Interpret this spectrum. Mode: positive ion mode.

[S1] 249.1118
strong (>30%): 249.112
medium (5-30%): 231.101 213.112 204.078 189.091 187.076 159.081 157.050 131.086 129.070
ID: Fragment formulas: 189.091 C12H13O2+, 187.076 C12H11O2+, 159.081 C11H11O+, 157.050 C7H9O4+, 131.086 C10H11+, 129.070 C10H9+. Composition C14H17O4+; not identified further. Observed at 159 s.

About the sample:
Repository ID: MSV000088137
